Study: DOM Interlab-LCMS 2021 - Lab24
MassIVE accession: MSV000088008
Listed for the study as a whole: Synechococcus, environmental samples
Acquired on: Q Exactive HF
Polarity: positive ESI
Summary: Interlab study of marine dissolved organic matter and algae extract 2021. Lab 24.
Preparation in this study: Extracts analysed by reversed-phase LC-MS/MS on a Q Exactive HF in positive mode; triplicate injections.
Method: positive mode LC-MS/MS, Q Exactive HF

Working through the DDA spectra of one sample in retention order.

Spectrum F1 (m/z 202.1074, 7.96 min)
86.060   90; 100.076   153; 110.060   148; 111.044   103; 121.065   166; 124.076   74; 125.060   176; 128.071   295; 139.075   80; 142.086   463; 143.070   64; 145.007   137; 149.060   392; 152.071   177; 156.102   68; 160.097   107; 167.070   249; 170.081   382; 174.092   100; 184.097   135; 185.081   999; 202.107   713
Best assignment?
No annotation.

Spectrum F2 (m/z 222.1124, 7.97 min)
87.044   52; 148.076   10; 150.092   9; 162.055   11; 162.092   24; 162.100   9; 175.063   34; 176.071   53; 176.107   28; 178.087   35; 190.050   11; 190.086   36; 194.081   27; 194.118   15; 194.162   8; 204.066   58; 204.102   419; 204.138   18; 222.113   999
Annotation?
Likely formula C12H15NO3 ([M+H]+, ion C12H16NO3+). Confidence 0.91.
Annotated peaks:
  m/z 87.044 C4H7O2+ loss of C8H9NO
  m/z 162.092 C10H12NO+ loss of C2H4O2
  m/z 176.071 C10H10NO2+ loss of C2H6O
  m/z 176.107 C11H14NO+ loss of CH2O2
  m/z 178.087 C10H12NO2+ loss of C2H4O
  m/z 190.086 C11H12NO2+ loss of CH4O
  m/z 194.081 C10H12NO3+ loss of C2H4
  m/z 204.102 C12H14NO2+ loss of H2O
  m/z 222.113 C12H16NO3+ (precursor)

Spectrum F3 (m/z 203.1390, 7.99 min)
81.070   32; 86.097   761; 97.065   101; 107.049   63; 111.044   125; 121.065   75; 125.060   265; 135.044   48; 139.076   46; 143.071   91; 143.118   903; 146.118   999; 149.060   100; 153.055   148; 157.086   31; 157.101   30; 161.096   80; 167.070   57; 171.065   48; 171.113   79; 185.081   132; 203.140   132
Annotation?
Likely formula C9H18N2O3 ([M+H]+, ion C9H19N2O3+). Confidence 1.00.
Annotated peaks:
  m/z 86.097 C5H12N+ loss of C4H7NO3
  m/z 97.065 C6H9O+ loss of C3H10N2O2
  m/z 107.049 C7H7O+ loss of C2H12N2O2
  m/z 111.044 C6H7O2+ loss of C3H12N2O
  m/z 121.065 C8H9O+ loss of CH10N2O2
  m/z 125.060 C7H9O2+ loss of C2H10N2O
  m/z 139.076 C8H11O2+ loss of CH8N2O
  m/z 143.071 C7H11O3+ loss of C2H8N2
  m/z 143.118 C7H15N2O+ loss of C2H4O2
  m/z 146.118 C7H16NO2+ loss of C2H3NO
  m/z 171.113 C8H15N2O2+ loss of CH4O
  m/z 203.140 C9H19N2O3+ (precursor)
Possible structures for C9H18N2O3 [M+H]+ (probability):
  methyl (2S)-2-[(2-aminoacetyl)amino]-4-methylpentanoate, COC(=O)C(CC(C)C)NC(=O)CN (0.27)
  other (0.73)

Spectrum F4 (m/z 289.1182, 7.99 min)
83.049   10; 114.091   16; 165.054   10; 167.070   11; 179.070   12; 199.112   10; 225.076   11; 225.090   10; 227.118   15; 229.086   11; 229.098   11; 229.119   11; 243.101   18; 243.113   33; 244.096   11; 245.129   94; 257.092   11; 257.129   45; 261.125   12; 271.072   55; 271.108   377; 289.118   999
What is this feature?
Composition C15H17N2O4+; not identified further. Confidence 0.99.
Annotated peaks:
  m/z 114.091 C6H12NO+ loss of C9H5NO3
  m/z 227.118 C14H15N2O+ loss of CH2O3
  m/z 243.113 C14H15N2O2+ loss of CH2O2
  m/z 245.129 C14H17N2O2+ loss of CO2
  m/z 271.108 C15H15N2O3+ loss of H2O
  m/z 289.118 C15H17N2O4+ (precursor)

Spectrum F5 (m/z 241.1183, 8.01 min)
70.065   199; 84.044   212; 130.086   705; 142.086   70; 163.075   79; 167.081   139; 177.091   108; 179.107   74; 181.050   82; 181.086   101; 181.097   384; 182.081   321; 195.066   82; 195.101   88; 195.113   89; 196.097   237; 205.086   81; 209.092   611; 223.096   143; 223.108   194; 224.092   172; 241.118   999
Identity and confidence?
Likely formula C11H16N2O4 ([M+H]+, ion C11H17N2O4+). Confidence 0.79.
Annotated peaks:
  m/z 70.065 C4H8N+ loss of C7H9NO4
  m/z 84.044 C4H6NO+ loss of C7H11NO3
  m/z 130.086 C6H12NO2+ loss of C5H5NO2
  m/z 142.086 C7H12NO2+ loss of C4H5NO2
  m/z 163.075 C10H11O2+ loss of CH6N2O2
  m/z 167.081 C8H11N2O2+ loss of C3H6O2
  m/z 181.050 C9H9O4+ loss of C2H8N2
  m/z 181.086 C10H13O3+ loss of CH4N2O
  m/z 181.097 C9H13N2O2+ loss of C2H4O2
  m/z 182.081 C9H12NO3+ loss of C2H5NO
  m/z 195.066 C10H11O4+ loss of CH6N2
  m/z 195.113 C10H15N2O2+ loss of CH2O2
  m/z 196.097 C10H14NO3+ loss of CH3NO
  m/z 209.092 C10H13N2O3+ loss of CH4O
  m/z 223.108 C11H15N2O3+ loss of H2O
  m/z 224.092 C11H14NO4+ loss of NH3
  m/z 241.118 C11H17N2O4+ (precursor)

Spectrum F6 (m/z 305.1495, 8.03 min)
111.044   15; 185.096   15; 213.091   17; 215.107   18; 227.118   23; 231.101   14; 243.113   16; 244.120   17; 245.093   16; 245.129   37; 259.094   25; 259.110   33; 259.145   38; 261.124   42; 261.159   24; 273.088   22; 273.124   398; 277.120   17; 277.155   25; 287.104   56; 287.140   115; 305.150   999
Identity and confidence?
Composition C16H21N2O4+; not identified further. Confidence 0.99.
Annotated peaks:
  m/z 213.091 C14H13O2+ loss of C2H8N2O2
  m/z 215.107 C14H15O2+ loss of C2H6N2O2
  m/z 227.118 C14H15N2O+ loss of C2H6O3
  m/z 245.129 C14H17N2O2+ loss of C2H4O2
  m/z 259.145 C15H19N2O2+ loss of CH2O2
  m/z 261.124 C14H17N2O3+ loss of C2H4O
  m/z 261.159 C15H21N2O2+ loss of CO2
  m/z 273.124 C15H17N2O3+ loss of CH4O
  m/z 277.120 C14H17N2O4+ loss of C2H4
  m/z 277.155 C15H21N2O3+ loss of CO
  m/z 287.140 C16H19N2O3+ loss of H2O
  m/z 305.150 C16H21N2O4+ (precursor)

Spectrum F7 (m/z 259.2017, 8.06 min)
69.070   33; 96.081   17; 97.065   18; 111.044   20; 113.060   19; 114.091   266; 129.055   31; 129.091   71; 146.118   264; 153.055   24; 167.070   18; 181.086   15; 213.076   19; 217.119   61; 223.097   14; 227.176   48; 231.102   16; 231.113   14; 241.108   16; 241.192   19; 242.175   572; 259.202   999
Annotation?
Likely formula C13H26N2O3 ([M+H]+, ion C13H27N2O3+). Confidence 0.96.
Annotated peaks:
  m/z 69.070 C5H9+ loss of C8H18N2O3
  m/z 114.091 C6H12NO+ loss of C7H15NO2
  m/z 129.055 C6H9O3+ loss of C7H18N2
  m/z 129.091 C7H13O2+ loss of C6H14N2O
  m/z 146.118 C7H16NO2+ loss of C6H11NO
  m/z 227.176 C12H23N2O2+ loss of CH4O
  m/z 242.175 C13H24NO3+ loss of NH3
  m/z 259.202 C13H27N2O3+ (precursor)
Possible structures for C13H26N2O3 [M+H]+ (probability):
  methyl 6-(6-aminohexanoylamino)hexanoate, COC(=O)CCCCCNC(=O)CCCCCN (in silico) (0.21)
  other (0.79)

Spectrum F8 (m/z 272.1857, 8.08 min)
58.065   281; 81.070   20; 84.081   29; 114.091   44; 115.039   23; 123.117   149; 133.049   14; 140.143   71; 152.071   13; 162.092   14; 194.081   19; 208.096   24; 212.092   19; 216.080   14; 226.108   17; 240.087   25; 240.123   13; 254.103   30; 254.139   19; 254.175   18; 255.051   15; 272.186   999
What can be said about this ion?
Likely formula C14H25NO4 ([M+H]+, ion C14H26NO4+). Confidence 0.90.
Annotated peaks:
  m/z 58.065 C3H8N+
  m/z 81.070 C6H9+ loss of C8H17NO4
  m/z 84.081 C5H10N+ loss of C9H16O4
  m/z 114.091 C6H12NO+ loss of C8H14O3
  m/z 115.039 C5H7O3+ loss of C9H19NO
  m/z 123.117 C9H15+ loss of C5H11NO4
  m/z 133.049 C5H9O4+ loss of C9H17N
  m/z 140.143 C9H18N+ loss of C5H8O4
  m/z 254.175 C14H24NO3+ loss of H2O
  m/z 272.186 C14H26NO4+ (precursor)
Possible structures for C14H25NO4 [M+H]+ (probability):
  COC(=O)CCC(=O)OC1CC(C)(C)NC(C)(C)C1 (0.25)
  CC1(C)CC(OC(=O)CCCC(=O)O)CC(C)(C)N1 (0.23)
  CC(CC(=O)OC1CC(C)(C)NC(C)(C)C1)C(=O)O (0.04)
  other (0.48)

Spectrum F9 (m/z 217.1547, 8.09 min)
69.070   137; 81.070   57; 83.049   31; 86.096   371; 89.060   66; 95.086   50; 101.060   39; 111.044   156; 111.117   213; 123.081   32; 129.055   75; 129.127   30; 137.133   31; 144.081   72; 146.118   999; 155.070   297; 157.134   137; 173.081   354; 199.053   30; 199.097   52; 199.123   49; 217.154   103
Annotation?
Likely formula C10H20N2O3 ([M+H]+, ion C10H21N2O3+). Confidence 1.00.
Annotated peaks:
  m/z 69.070 C5H9+ loss of C5H12N2O3
  m/z 81.070 C6H9+ loss of C4H12N2O3
  m/z 86.096 C5H12N+ loss of C5H9NO3
  m/z 89.060 C4H9O2+ loss of C6H12N2O
  m/z 95.086 C7H11+ loss of C3H10N2O3
  m/z 111.044 C6H7O2+ loss of C4H14N2O
  m/z 111.117 C8H15+ loss of C2H6N2O3
  m/z 129.055 C6H9O3+ loss of C4H12N2
  m/z 146.118 C7H16NO2+ loss of C3H5NO
  m/z 157.134 C8H17N2O+ loss of C2H4O2
  m/z 217.154 C10H21N2O3+ (precursor)

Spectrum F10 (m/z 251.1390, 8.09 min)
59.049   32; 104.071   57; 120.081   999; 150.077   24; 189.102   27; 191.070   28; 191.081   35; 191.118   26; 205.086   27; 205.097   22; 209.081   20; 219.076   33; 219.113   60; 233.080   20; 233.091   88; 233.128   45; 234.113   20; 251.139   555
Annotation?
Likely formula C13H18N2O3 ([M+H]+, ion C13H19N2O3+). Confidence 0.95.
Annotated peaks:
  m/z 104.071 C4H10NO2+ loss of C9H9NO
  m/z 120.081 C8H10N+ loss of C5H9NO3
  m/z 219.113 C12H15N2O2+ loss of CH4O
  m/z 233.128 C13H17N2O2+ loss of H2O
  m/z 251.139 C13H19N2O3+ (precursor)
Possible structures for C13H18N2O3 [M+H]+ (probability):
  COC(=O)C(C)NC(=O)C(N)Cc1ccccc1 (0.13)
  other (0.87)

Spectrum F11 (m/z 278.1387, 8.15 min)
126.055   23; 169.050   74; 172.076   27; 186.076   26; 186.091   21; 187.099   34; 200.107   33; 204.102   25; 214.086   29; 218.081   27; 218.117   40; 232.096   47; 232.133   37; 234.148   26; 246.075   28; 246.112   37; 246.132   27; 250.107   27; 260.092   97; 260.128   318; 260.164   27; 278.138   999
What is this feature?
Composition C15H20NO4+; not identified further. Confidence 0.98.
Annotated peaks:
  m/z 126.055 C6H8NO2+ loss of C9H12O2
  m/z 169.050 C8H9O4+ loss of C7H11N
  m/z 172.076 C11H10NO+ loss of C4H10O3
  m/z 186.076 C8H12NO4+ loss of C7H8
  m/z 186.091 C12H12NO+ loss of C3H8O3
  m/z 187.099 C12H13NO+•
  m/z 200.107 C13H14NO+ loss of C2H6O3
  m/z 204.102 C12H14NO2+ loss of C3H6O2
  m/z 214.086 C13H12NO2+ loss of C2H8O2
  m/z 218.081 C12H12NO3+ loss of C3H8O
  m/z 218.117 C13H16NO2+ loss of C2H4O2
  m/z 232.096 C13H14NO3+ loss of C2H6O
  m/z 232.133 C14H18NO2+ loss of CH2O2
  m/z 234.148 C14H20NO2+ loss of CO2
  m/z 246.112 C14H16NO3+ loss of CH4O
  m/z 250.107 C13H16NO4+ loss of C2H4
  m/z 260.128 C15H18NO3+ loss of H2O
  m/z 278.138 C15H20NO4+ (precursor)

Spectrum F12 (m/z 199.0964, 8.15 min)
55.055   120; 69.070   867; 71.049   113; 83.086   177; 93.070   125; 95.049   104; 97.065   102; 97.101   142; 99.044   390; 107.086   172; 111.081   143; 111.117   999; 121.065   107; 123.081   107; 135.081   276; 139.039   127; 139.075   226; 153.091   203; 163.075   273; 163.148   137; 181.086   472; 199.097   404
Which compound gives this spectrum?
Likely formula C10H14O4 ([M+H]+, ion C10H15O4+). Confidence 0.75.
Annotated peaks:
  m/z 55.055 C4H7+ loss of C6H8O4
  m/z 69.070 C5H9+ loss of C5H6O4
  m/z 71.049 C4H7O+ loss of C6H8O3
  m/z 83.086 C6H11+ loss of C4H4O4
  m/z 93.070 C7H9+ loss of C3H6O4
  m/z 95.049 C6H7O+ loss of C4H8O3
  m/z 97.065 C6H9O+ loss of C4H6O3
  m/z 97.101 C7H13+ loss of C3H2O4
  m/z 99.044 C5H7O2+ loss of C5H8O2
  m/z 107.086 C8H11+ loss of C2H4O4
  m/z 111.081 C7H11O+ loss of C3H4O3
  m/z 111.117 C8H15+ loss of C2O4
  m/z 121.065 C8H9O+ loss of C2H6O3
  m/z 123.081 C8H11O+ loss of C2H4O3
  m/z 135.081 C9H11O+ loss of CH2O2 + H2O
  m/z 139.039 C7H7O3+ loss of C3H8O
  m/z 139.075 C8H11O2+ loss of C2H4O2
  m/z 153.091 C9H13O2+ loss of CH2O2
  m/z 163.075 C10H11O2+ loss of 2 H2O
  m/z 181.086 C10H13O3+ loss of H2O
  m/z 199.097 C10H15O4+ (precursor)

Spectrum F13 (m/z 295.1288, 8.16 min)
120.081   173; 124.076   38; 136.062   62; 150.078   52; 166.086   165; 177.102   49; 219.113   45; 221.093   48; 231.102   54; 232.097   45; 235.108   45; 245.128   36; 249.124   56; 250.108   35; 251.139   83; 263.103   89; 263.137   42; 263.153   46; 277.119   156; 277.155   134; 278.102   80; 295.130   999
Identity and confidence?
Composition C14H19N2O5+; not identified further. Confidence 1.00.
Annotated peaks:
  m/z 120.081 C8H10N+ loss of C6H9NO5
  m/z 124.076 C7H10NO+ loss of C7H9NO4
  m/z 166.086 C9H12NO2+ loss of C5H7NO3
  m/z 177.102 C10H13N2O+ loss of C4H6O4
  m/z 219.113 C12H15N2O2+ loss of C2H4O3
  m/z 221.093 C11H13N2O3+ loss of C3H6O2
  m/z 232.097 C13H14NO3+ loss of CH5NO2
  m/z 235.108 C12H15N2O3+ loss of C2H4O2
  m/z 249.124 C13H17N2O3+ loss of CH2O2
  m/z 250.108 C13H16NO4+ loss of CH3NO
  m/z 251.139 C13H19N2O3+ loss of CO2
  m/z 263.103 C13H15N2O4+ loss of CH4O
  m/z 277.119 C14H17N2O4+ loss of H2O
  m/z 278.102 C14H16NO5+ loss of NH3
  m/z 295.130 C14H19N2O5+ (precursor)

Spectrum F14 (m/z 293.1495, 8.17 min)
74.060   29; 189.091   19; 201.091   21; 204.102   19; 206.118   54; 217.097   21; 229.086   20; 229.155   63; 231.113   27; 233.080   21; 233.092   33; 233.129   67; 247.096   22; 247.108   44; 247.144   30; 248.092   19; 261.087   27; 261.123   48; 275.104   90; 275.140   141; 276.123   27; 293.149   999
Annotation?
Composition C15H21N2O4+; not identified further. Confidence 0.99.
Annotated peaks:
  m/z 74.060 C3H8NO+
  m/z 189.091 C12H13O2+ loss of C3H8N2O2
  m/z 201.091 C13H13O2+ loss of C2H8N2O2
  m/z 204.102 C12H14NO2+ loss of C3H7NO2
  m/z 206.118 C12H16NO2+ loss of C3H5NO2
  m/z 217.097 C12H13N2O2+ loss of C3H8O2
  m/z 229.086 C14H13O3+ loss of CH8N2O
  m/z 231.113 C13H15N2O2+ loss of C2H6O2
  m/z 233.080 C13H13O4+ loss of C2H8N2
  m/z 233.092 C12H13N2O3+ loss of C3H8O
  m/z 233.129 C13H17N2O2+ loss of C2H4O2
  m/z 247.096 C14H15O4+ loss of CH6N2
  m/z 247.108 C13H15N2O3+ loss of C2H6O
  m/z 247.144 C14H19N2O2+ loss of CH2O2
  m/z 248.092 C13H14NO4+ loss of C2H7N
  m/z 261.123 C14H17N2O3+ loss of CH4O
  m/z 275.140 C15H19N2O3+ loss of H2O
  m/z 276.123 C15H18NO4+ loss of NH3
  m/z 293.149 C15H21N2O4+ (precursor)

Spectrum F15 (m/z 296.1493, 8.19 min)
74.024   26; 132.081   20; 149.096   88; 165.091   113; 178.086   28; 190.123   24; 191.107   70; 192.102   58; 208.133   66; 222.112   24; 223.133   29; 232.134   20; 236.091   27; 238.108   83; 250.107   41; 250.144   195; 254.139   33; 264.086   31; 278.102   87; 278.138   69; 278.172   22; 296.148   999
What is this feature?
Likely formula C15H21NO5 ([M+H]+, ion C15H22NO5+). Confidence 0.92.
Annotated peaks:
  m/z 74.024 C2H4NO2+
  m/z 132.081 C9H10N+ loss of C6H12O5
  m/z 149.096 C10H13O+ loss of C5H9NO4
  m/z 165.091 C10H13O2+ loss of C5H9NO3
  m/z 178.086 C10H12NO2+ loss of C5H10O3
  m/z 190.123 C12H16NO+ loss of C3H6O4
  m/z 191.107 C12H15O2+ loss of C3H7NO3
  m/z 192.102 C11H14NO2+ loss of C4H8O3
  m/z 208.133 C12H18NO2+ loss of C3H4O3
  m/z 222.112 C12H16NO3+ loss of C3H6O2
  m/z 223.133 C13H19O3+ loss of C2H3NO2
  m/z 232.134 C14H18NO2+ loss of CH2O2 + H2O
  m/z 236.091 C12H14NO4+ loss of C3H8O
  m/z 238.108 C12H16NO4+ loss of C3H6O
  m/z 250.107 C13H16NO4+ loss of C2H6O
  m/z 250.144 C14H20NO3+ loss of CH2O2
  m/z 254.139 C13H20NO4+ loss of C2H2O
  m/z 296.148 C15H22NO5+ (precursor)

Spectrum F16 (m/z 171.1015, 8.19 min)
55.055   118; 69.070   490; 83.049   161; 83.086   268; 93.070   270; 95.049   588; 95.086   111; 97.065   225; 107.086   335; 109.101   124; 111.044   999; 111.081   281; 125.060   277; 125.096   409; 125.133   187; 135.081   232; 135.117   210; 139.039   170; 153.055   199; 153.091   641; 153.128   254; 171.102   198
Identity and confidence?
Likely formula C9H14O3 ([M+H]+, ion C9H15O3+). Confidence 0.94.
Annotated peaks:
  m/z 55.055 C4H7+ loss of C5H8O3
  m/z 69.070 C5H9+ loss of C4H6O3
  m/z 83.049 C5H7O+ loss of C4H8O2
  m/z 83.086 C6H11+ loss of C3H4O3
  m/z 93.070 C7H9+ loss of C2H6O3
  m/z 95.049 C6H7O+ loss of C3H8O2
  m/z 95.086 C7H11+ loss of C2H4O3
  m/z 97.065 C6H9O+ loss of C3H6O2
  m/z 107.086 C8H11+ loss of CH2O2 + H2O
  m/z 109.101 C8H13+ loss of CH2O3
  m/z 111.044 C6H7O2+ loss of C3H8O
  m/z 111.081 C7H11O+ loss of C2H4O2
  m/z 125.060 C7H9O2+ loss of C2H6O
  m/z 125.096 C8H13O+ loss of CH2O2
  m/z 135.081 C9H11O+ loss of 2 H2O
  m/z 153.091 C9H13O2+ loss of H2O
  m/z 171.102 C9H15O3+ (precursor)

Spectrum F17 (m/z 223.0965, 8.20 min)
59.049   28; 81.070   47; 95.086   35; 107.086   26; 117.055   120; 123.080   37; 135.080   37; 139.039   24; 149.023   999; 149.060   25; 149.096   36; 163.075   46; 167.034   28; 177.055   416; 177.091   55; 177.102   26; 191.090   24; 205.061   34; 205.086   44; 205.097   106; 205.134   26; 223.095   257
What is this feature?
Likely formula C12H14O4 ([M+H]+, ion C12H15O4+). Confidence 0.97.
Annotated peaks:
  m/z 81.070 C6H9+ loss of C6H6O4
  m/z 117.055 C5H9O3+ loss of C7H6O
  m/z 149.023 C8H5O3+ loss of C4H10O
  m/z 163.075 C10H11O2+ loss of C2H4O2
  m/z 177.055 C10H9O3+ loss of C2H6O
  m/z 177.091 C11H13O2+ loss of CH2O2
  m/z 205.086 C12H13O3+ loss of H2O
  m/z 223.095 C12H15O4+ (precursor)
Possible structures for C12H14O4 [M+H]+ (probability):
  Diethyl phthalate, CCOC(=O)c1ccccc1C(=O)OCC (0.18)
  other (0.82)

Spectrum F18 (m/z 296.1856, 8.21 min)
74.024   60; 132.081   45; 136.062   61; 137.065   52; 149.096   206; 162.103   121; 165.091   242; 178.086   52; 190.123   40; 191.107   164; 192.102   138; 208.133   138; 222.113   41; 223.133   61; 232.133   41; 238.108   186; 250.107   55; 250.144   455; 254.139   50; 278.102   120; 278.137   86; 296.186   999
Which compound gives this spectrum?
Composition C16H26NO4+; not identified further. Confidence 1.00.
Annotated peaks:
  m/z 74.024 C2H4NO2+
  m/z 132.081 C9H10N+ loss of C7H16O4
  m/z 149.096 C10H13O+ loss of C6H13NO3
  m/z 165.091 C10H13O2+ loss of C6H13NO2
  m/z 178.086 C10H12NO2+ loss of C6H14O2
  m/z 190.123 C12H16NO+ loss of C4H10O3
  m/z 191.107 C12H15O2+ loss of C4H11NO2
  m/z 192.102 C11H14NO2+ loss of C5H12O2
  m/z 208.133 C12H18NO2+ loss of C4H8O2
  m/z 222.113 C12H16NO3+ loss of C4H10O
  m/z 223.133 C13H19O3+ loss of C3H7NO
  m/z 232.133 C14H18NO2+ loss of C2H8O2
  m/z 238.108 C12H16NO4+ loss of C4H10
  m/z 250.144 C14H20NO3+ loss of C2H6O
  m/z 254.139 C13H20NO4+ loss of C3H6
  m/z 296.186 C16H26NO4+ (precursor)

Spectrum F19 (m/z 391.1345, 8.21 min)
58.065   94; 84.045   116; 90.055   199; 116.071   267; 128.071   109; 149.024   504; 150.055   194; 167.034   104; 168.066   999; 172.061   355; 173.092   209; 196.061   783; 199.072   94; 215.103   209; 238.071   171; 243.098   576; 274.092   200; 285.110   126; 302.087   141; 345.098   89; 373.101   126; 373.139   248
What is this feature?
Formula C15H22N2O10 ([M+H]+), rings plus double bonds: 6. No structure assigned.
Annotated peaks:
  m/z 58.065 C3H8N+
  m/z 84.045 C4H6NO+
  m/z 90.055 C3H8NO2+
  m/z 116.071 C5H10NO2+
  m/z 128.071 C6H10NO2+
  m/z 149.024 C8H5O3+
  m/z 150.055 C8H8NO2+
  m/z 167.034 C8H7O4+
  m/z 168.066 C8H10NO3+
  m/z 172.061 C7H10NO4+
  m/z 173.092 C7H13N2O3+
  m/z 196.061 C9H10NO4+ loss of C6H13NO6
  m/z 199.072 C8H11N2O4+ loss of C7H12O6
  m/z 215.103 C9H15N2O4+ loss of C6H8O6
  m/z 238.071 C11H12NO5+ loss of C4H11NO5
  m/z 243.098 C10H15N2O5+ loss of C5H8O5
  m/z 274.092 C11H16NO7+ loss of C4H7NO3
  m/z 302.087 C12H16NO8+ loss of C3H7NO2
  m/z 373.101 C15H19NO10+•

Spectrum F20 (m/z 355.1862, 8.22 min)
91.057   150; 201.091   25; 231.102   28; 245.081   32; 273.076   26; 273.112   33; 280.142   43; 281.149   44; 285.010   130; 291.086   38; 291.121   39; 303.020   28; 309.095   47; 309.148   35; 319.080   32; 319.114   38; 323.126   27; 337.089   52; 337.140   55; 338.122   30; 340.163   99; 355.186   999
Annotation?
Not annotated.
